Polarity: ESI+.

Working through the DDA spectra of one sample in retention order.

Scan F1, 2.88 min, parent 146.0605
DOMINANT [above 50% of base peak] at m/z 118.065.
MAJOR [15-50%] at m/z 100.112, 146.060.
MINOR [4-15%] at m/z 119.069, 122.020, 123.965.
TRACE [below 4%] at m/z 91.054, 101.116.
Composition C9H8NO+; not identified further. Class: Indoles and derivatives.
Peak formulas, by exact mass: 146.060: C9H8NO+ precursor; 118.065: C8H8N+ (CO lost)

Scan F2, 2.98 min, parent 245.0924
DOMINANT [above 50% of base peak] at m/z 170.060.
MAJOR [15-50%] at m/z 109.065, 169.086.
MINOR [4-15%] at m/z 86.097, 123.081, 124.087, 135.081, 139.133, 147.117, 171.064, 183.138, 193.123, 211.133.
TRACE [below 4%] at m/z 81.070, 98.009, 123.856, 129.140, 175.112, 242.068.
Likely formula C13H12N2O3 ([M+H]+, ion C13H13N2O3+). Class: Carboxylic acids and derivatives.
Peak formulas, by exact mass: 170.060: C11H8NO+ (C2H5NO2 lost); 135.081: C9H11O+; 109.065: C7H9O+
Possible structures for C13H12N2O3 [M+H]+ (probability): Indolyl-3-acryloylglycine, O=C(O)CNC(=O)C=Cc1c[nH]c2ccccc12 (0.18); 2-[3-(1H-indol-2-yl)prop-2-enoylamino]acetic acid, O=C(O)CNC(=O)C=Cc1cc2ccccc2[nH]1 (0.17); something else (0.65)

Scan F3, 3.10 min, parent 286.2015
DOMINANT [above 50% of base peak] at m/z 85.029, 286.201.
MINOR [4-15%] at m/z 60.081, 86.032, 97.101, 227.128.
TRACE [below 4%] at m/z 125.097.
Composition C15H28NO4+; not identified further. Class: Fatty Acyls.
Peak formulas, by exact mass: 286.201: C15H28NO4+ precursor; 227.128: C12H19O4+ (C3H9N lost); 97.101: C7H13+; 85.029: C4H5O2+; 60.081: C3H10N+

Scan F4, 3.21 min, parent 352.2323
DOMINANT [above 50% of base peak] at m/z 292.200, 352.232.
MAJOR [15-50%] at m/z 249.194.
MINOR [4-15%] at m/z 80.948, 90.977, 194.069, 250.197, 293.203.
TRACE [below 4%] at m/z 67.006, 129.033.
Unknown.

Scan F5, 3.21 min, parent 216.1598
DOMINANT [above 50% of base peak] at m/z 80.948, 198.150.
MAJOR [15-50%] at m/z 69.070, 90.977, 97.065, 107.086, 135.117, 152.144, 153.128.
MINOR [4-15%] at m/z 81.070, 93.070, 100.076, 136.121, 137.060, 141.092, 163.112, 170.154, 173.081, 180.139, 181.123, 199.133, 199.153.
Composition C11H22NO3+; not identified further.
Peak formulas, by exact mass: 199.133: C11H19O3+ (NH3 lost); 198.150: C11H20NO2+ (H2O lost); 181.123: C11H17O2+ (H2O + NH3 lost); 180.139: C11H18NO+ (2 H2O lost); 170.154: C10H20NO+ (CH2O2 lost); 163.112: C11H15O+ (2 H2O + NH3 lost); 153.128: C10H17O+ (CH5NO2 lost); 152.144: C10H18N+ (CH2O2 + H2O lost); 141.092: C8H13O2+ (C3H9NO lost); 135.117: C10H15+ (CH7NO3 lost); 107.086: C8H11+; 100.076: C5H10NO+; 97.065: C6H9O+; 93.070: C7H9+; 81.070: C6H9+; 69.070: C5H9+

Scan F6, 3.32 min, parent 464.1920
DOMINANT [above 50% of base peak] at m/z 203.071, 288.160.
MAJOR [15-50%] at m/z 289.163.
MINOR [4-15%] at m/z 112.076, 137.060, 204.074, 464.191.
Likely formula C23H29NO9 ([M+H]+, ion C23H30NO9+). Class: Organooxygen compounds.
Peak formulas, by exact mass: 464.191: C23H30NO9+ precursor; 288.160: C17H22NO3+; 203.071: C12H11O3+; 137.060: C8H9O2+; 112.076: C6H10NO+
Possible structures for C23H29NO9 [M+H]+ (probability): COc1cc(C=CC=CC(=O)N2CCCCC2)ccc1OC1OC(C(=O)O)C(O)C(O)C1O (in silico) (0.21); COc1ccc(C=CC=CC(=O)N2CCCCC2)cc1OC1OC(C(=O)O)C(O)C(O)C1O (in silico) (0.03); something else (0.76)

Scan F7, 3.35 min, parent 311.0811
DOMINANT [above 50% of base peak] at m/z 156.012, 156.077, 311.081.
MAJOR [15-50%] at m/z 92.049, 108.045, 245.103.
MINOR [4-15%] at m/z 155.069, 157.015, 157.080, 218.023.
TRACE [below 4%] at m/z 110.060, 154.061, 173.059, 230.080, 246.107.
Level 2: Sulfadimethoxine | C12H14N4O4S | [M+H]+ | COc1cc(NS(=O)(=O)c2ccc(N)cc2)nc(OC)n1 Ambiguous: Sulfadoxine (COc1ncnc(NS(=O)(=O)c2ccc(N)cc2)c1OC) fits too. Compound class: Benzenoids > Benzene and substituted derivatives.
Peak formulas, by exact mass: 311.081: C12H15N4O4S+ precursor; 245.103: C12H13N4O2+ (H2O2S lost); 218.023: C6H8N3O4S+ (C6H7N lost); 156.077: C6H10N3O2+; 156.012: C6H6NO2S+; 154.061: C6H8N3O2+; 110.060: C6H8NO+; 108.045: C6H6NO+; 92.049: C6H6N+

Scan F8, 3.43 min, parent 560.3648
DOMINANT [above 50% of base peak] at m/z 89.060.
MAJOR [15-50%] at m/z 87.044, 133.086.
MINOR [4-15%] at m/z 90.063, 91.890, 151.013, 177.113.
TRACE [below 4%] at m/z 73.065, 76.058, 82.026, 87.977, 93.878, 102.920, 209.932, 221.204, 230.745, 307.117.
Likely formula C25H50O12 ([M+NH4]+, ion C25H54NO12+).
Peak formulas, by exact mass: 177.113: C8H17O4+; 133.086: C6H13O3+; 89.060: C4H9O2+; 87.044: C4H7O2+
Possible structures for C25H50O12 [M+NH4]+ (probability): COC(=O)CCOCCOCCOCCOCCOCCOCCOCCOCCOCCOC(C)C (0.12); CC(C)(C)OC(=O)CCOCCOCCOCCOCCOCCOCCOCCOCCOCCO (0.11); C=CCOCCOCCOCCOCCOCCOCCOCCOCCOCCOCCOCCO (0.09); OCCOCCOCCOCCOCCOCCOCCOCCOCCOCCOC1CCCCO1 (0.03); something else (0.65)

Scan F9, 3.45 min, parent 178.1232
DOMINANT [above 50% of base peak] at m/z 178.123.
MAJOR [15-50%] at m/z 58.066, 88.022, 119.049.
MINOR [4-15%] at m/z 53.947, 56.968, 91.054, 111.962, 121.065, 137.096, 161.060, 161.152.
Composition C11H16NO+; not identified further.
Peak formulas, by exact mass: 178.123: C11H16NO+ precursor; 137.096: C9H13O+ (C2H3N lost); 121.065: C8H9O+ (C3H7N lost); 119.049: C8H7O+ (C3H9N lost); 91.054: C7H7+ (C4H9NO lost); 58.066: C3H8N+
Possible structures for C11H16NO [M]+ (probability): trimethyl(phenacyl)azanium, C[N+](C)(C)CC(=O)c1ccccc1 (0.21); (2-formylphenyl)methyl-trimethylazanium, C[N+](C)(C)Cc1ccccc1C=O (0.21); (3-formylphenyl)methyl-trimethylazanium, C[N+](C)(C)Cc1cccc(C=O)c1 (0.07); [(E)-2-(4-hydroxyphenyl)ethenyl]-trimethylazanium, C[N+](C)(C)C=Cc1ccc(O)cc1 (0.05); (4-formylphenyl)methyl-trimethylazanium, C[N+](C)(C)Cc1ccc(C=O)cc1 (0.03); something else (0.43)

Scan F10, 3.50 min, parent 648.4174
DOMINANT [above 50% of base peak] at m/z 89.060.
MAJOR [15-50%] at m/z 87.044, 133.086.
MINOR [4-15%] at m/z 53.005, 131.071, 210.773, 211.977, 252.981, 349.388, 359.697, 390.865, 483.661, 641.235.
Likely formula C29H58O14 ([M+NH4]+, ion C29H62NO14+).
Peak formulas, by exact mass: 133.086: C6H13O3+; 131.071: C6H11O3+; 89.060: C4H9O2+; 87.044: C4H7O2+
Possible structures for C29H58O14 [M+NH4]+ (probability): COC(=O)CCOCCOCCOCCOCCOCCOCCOCCOCCOCCOCCOCCOC(C)C (0.24); C=CCOCCOCCOCCOCCOCCOCCOCCOCCOCCOCCOCCOCCOCCO (0.20); CC(C)(C)OC(=O)CCOCCOCCOCCOCCOCCOCCOCCOCCOCCOCCOCCO (0.07); something else (0.49)

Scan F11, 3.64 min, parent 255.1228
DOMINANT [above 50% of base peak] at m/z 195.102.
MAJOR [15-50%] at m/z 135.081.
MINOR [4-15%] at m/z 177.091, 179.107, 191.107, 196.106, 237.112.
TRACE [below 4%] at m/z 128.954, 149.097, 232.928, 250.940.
Likely formula C13H18O5 ([M+H]+, ion C13H19O5+).
Peak formulas, by exact mass: 237.112: C13H17O4+ (H2O lost); 195.102: C11H15O3+ (C2H4O2 lost); 191.107: C12H15O2+ (CH2O2 + H2O lost); 179.107: C11H15O2+ (C2H4O3 lost); 177.091: C11H13O2+ (C2H6O3 lost); 135.081: C9H11O+
Possible structures for C13H18O5 [M+H]+ (probability): 3,4-dimethyl-5-carboxyethyl-2-furanbutanoic acid, Cc1c(CCCC(=O)O)oc(CCC(=O)O)c1C (0.49); 4-methyl-5-carboxyethyl-2-furanpentanoic acid, Cc1cc(CCCCC(=O)O)oc1CCC(=O)O (0.11); something else (0.40)

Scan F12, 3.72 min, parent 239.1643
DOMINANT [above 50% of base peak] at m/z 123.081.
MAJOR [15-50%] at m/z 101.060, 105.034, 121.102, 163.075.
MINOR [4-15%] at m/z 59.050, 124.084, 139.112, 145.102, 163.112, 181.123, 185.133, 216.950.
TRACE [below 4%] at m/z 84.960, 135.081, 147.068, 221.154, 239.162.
Likely formula C14H22O3 ([M+H]+, ion C14H23O3+).
Peak formulas, by exact mass: 239.162: C14H23O3+ precursor; 185.133: C14H17+ (3 H2O lost); 181.123: C11H17O2+ (C3H6O lost); 163.112: C11H15O+ (C3H8O2 lost); 145.102: C11H13+ (C3H10O3 lost); 139.112: C9H15O+; 123.081: C8H11O+; 121.102: C9H13+; 105.034: C7H5O+; 101.060: C5H9O2+; 59.050: C3H7O+
Possible structures for C14H22O3 [M+H]+ (probability): 2-[(3S,4R)-4-methyl-2-oxo-3-(3-oxobutyl)cyclohexyl]propanal, CC(=O)CCC1C(=O)C(C(C)C=O)CCC1C (0.11); CC(=O)CC=C=C1C(C)(C)CC(O)CC1(C)O (0.03); something else (0.86)

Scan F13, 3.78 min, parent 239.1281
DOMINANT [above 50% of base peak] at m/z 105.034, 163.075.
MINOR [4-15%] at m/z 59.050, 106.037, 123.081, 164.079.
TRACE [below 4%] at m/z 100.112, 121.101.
Likely formula C13H18O4 ([M+H]+, ion C13H19O4+).
Peak formulas, by exact mass: 163.075: C10H11O2+ (C3H8O2 lost); 123.081: C8H11O+; 105.034: C7H5O+; 59.050: C3H7O+
Possible structures for C13H18O4 [M+H]+ (probability): 2-[2-(2-methoxyethoxy)ethoxy]-1-phenylethanone, COCCOCCOCC(=O)c1ccccc1 (0.14); 1-(2-hydroxypropoxy)propan-2-yl benzoate, CC(O)COCC(C)OC(=O)c1ccccc1 (0.09); something else (0.77)

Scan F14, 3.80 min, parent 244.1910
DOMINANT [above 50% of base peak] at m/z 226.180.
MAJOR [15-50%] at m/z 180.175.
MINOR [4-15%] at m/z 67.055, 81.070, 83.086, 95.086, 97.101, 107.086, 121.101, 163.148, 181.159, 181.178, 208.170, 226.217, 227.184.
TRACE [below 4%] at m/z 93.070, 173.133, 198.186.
Likely formula C13H25NO3 ([M+H]+, ion C13H26NO3+). Class: Fatty Acyls.
Peak formulas, by exact mass: 226.180: C13H24NO2+ (H2O lost); 208.170: C13H22NO+ (2 H2O lost); 181.159: C12H21O+ (CH5NO2 lost); 180.175: C12H22N+ (CH2O2 + H2O lost); 163.148: C12H19+ (CH7NO3 lost); 121.101: C9H13+; 107.086: C8H11+; 97.101: C7H13+; 95.086: C7H11+; 83.086: C6H11+; 81.070: C6H9+; 67.055: C5H7+
Possible structures for C13H25NO3 [M+H]+ (probability): 13-amino-13-oxotridecanoic acid, NC(=O)CCCCCCCCCCCC(=O)O (in silico) (0.21); something else (0.79)

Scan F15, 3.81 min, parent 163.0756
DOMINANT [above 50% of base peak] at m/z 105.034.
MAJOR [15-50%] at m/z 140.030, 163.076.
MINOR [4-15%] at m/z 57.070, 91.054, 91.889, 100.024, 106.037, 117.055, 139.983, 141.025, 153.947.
Composition C10H11O2+; not identified further. May be an in-source fragment.
Peak formulas, by exact mass: 163.076: C10H11O2+ precursor; 105.034: C7H5O+ (C3H6O lost); 91.054: C7H7+ (C3H4O2 lost)

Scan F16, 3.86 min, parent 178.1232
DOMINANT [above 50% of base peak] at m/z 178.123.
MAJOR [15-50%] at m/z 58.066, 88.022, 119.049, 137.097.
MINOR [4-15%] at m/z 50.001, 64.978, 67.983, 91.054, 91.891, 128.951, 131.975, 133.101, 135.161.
Composition C11H16NO+; not identified further.
Peak formulas, by exact mass: 178.123: C11H16NO+ precursor; 137.097: C9H13O+ (C2H3N lost); 133.101: C10H13+ (CH3NO lost); 119.049: C8H7O+ (C3H9N lost); 91.054: C7H7+ (C4H9NO lost); 58.066: C3H8N+
Possible structures for C11H16NO [M]+ (probability): trimethyl(phenacyl)azanium, C[N+](C)(C)CC(=O)c1ccccc1 (0.30); (2-formylphenyl)methyl-trimethylazanium, C[N+](C)(C)Cc1ccccc1C=O (0.23); (3-formylphenyl)methyl-trimethylazanium, C[N+](C)(C)Cc1cccc(C=O)c1 (0.08); (4-formylphenyl)methyl-trimethylazanium, C[N+](C)(C)Cc1ccc(C=O)cc1 (0.05); something else (0.34)

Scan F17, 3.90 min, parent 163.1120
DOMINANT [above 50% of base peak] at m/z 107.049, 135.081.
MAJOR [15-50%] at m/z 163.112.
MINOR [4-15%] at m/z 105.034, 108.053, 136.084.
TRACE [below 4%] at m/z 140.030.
Composition C11H15O+; not identified further.
Peak formulas, by exact mass: 163.112: C11H15O+ precursor; 135.081: C9H11O+ (C2H4 lost); 107.049: C7H7O+ (C4H8 lost); 105.034: C7H5O+ (C4H10 lost)
Possible structures for C11H16O2 [M+H-H2O]+ (probability): 1-(4-ethoxyphenyl)propan-1-ol, CCOc1ccc(C(O)CC)cc1 (0.18); something else (0.82)

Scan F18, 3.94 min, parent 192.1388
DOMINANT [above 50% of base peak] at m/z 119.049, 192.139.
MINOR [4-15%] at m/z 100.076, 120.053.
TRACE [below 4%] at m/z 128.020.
Composition C12H18NO+; not identified further. Class: Benzene and substituted derivatives.
Peak formulas, by exact mass: 192.139: C12H18NO+ precursor; 119.049: C8H7O+ (C4H11N lost); 100.076: C5H10NO+ (C7H8 lost)

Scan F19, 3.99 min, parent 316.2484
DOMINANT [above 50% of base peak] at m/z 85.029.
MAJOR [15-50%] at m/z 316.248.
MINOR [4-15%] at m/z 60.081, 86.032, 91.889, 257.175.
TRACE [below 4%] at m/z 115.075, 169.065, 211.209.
Level 3: CAR 10:0 | C17H33NO4 | [M+H]+.
Peak formulas, by exact mass: 316.248: C17H34NO4+ precursor; 257.175: C14H25O4+ (C3H9N lost); 85.029: C4H5O2+; 60.081: C3H10N+

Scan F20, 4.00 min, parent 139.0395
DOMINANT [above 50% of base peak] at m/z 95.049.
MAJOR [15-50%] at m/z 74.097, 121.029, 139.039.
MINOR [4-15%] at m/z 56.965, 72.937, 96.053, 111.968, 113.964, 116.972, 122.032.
Likely formula C7H6O3 ([M+H]+, ion C7H7O3+). Class: Benzene and substituted derivatives.
Peak formulas, by exact mass: 139.039: C7H7O3+ precursor; 121.029: C7H5O2+ (H2O lost); 95.049: C6H7O+ (CO2 lost)
Possible structures for C7H6O3 [M+H]+ (probability): 4-Hydroxybenzoic acid, O=C(O)c1ccc(O)cc1 (0.28); 3-hydroxybenzoic acid, O=C(O)c1cccc(O)c1 (0.13); Salicylic acid, O=C(O)c1ccccc1O (0.04); something else (0.55)

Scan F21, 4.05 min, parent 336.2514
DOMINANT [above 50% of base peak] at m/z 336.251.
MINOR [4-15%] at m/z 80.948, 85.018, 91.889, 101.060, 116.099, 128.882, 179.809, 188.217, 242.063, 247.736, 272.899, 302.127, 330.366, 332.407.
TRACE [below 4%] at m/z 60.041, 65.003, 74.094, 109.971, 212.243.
No confident match or formula.

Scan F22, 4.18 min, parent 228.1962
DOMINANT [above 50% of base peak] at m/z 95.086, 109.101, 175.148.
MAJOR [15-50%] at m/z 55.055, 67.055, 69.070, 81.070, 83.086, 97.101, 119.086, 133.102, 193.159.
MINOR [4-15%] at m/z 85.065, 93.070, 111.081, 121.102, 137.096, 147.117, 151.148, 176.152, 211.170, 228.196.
Composition C13H26NO2+; not identified further. Class: Fatty Acyls.
Peak formulas, by exact mass: 228.196: C13H26NO2+ precursor; 211.170: C13H23O2+ (NH3 lost); 193.159: C13H21O+ (H2O + NH3 lost); 175.148: C13H19+ (2 H2O + NH3 lost); 151.148: C11H19+ (C2H7NO2 lost); 147.117: C11H15+ (C2H11NO2 lost); 133.102: C10H13+ (C3H13NO2 lost); 121.102: C9H13+; 119.086: C9H11+; 111.081: C7H11O+; 109.101: C8H13+; 97.101: C7H13+; 95.086: C7H11+; 93.070: C7H9+; 85.065: C5H9O+; 83.086: C6H11+; 81.070: C6H9+; 69.070: C5H9+; 67.055: C5H7+; 55.055: C4H7+

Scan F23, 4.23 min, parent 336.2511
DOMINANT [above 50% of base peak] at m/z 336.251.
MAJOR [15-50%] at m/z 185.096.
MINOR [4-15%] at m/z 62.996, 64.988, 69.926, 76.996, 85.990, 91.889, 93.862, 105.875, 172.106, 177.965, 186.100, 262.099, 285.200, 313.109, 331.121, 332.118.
Unknown.

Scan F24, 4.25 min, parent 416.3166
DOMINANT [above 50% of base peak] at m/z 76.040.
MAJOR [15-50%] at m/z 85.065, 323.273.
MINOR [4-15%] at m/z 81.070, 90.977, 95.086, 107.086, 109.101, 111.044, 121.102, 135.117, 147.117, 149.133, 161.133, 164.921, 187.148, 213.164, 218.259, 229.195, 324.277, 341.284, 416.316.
Composition C26H42NO3+; not identified further. Class: Steroids and steroid derivatives.
Peak formulas, by exact mass: 416.316: C26H42NO3+ precursor; 341.284: C24H37O+ (C2H5NO2 lost); 323.273: C24H35+ (C2H7NO3 lost); 229.195: C17H25+; 213.164: C16H21+; 187.148: C14H19+; 161.133: C12H17+; 149.133: C11H17+; 147.117: C11H15+; 135.117: C10H15+; 121.102: C9H13+; 111.044: C6H7O2+; 109.101: C8H13+; 107.086: C8H11+; 95.086: C7H11+; 85.065: C5H9O+; 81.070: C6H9+; 76.040: C2H6NO2+

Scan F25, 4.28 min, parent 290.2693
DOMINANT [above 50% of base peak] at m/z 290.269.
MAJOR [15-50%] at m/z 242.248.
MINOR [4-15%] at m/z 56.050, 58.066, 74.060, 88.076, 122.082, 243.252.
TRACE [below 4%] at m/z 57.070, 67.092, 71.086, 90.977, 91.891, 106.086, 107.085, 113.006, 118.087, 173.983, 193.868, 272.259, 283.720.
Composition C16H36NO3+; not identified further. Class: Organonitrogen compounds.
Peak formulas, by exact mass: 290.269: C16H36NO3+ precursor; 272.259: C16H34NO2+ (H2O lost); 242.248: C15H32NO+ (CH4O2 lost); 122.082: C4H12NO3+; 118.087: C5H12NO2+; 107.085: C8H11+; 106.086: C4H12NO2+; 88.076: C4H10NO+; 74.060: C3H8NO+; 71.086: C5H11+; 58.066: C3H8N+; 57.070: C4H9+; 56.050: C3H6N+
